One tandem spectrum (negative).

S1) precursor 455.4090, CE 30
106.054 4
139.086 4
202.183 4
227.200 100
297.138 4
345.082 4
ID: Composition C28H55O4-; not identified further. Confidence 0.94. Eluted at 1.5 min.
Assigned peaks: 227.200: C14H27O2-

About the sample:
Species: Homo sapiens
Instrument: Thermo Q Exactive Plus Orbitrap
Time: time point 17
Method: CSH, negative mode
Material: jejunum lumen supernatant
Run details: factor: Time point 17
Dataset: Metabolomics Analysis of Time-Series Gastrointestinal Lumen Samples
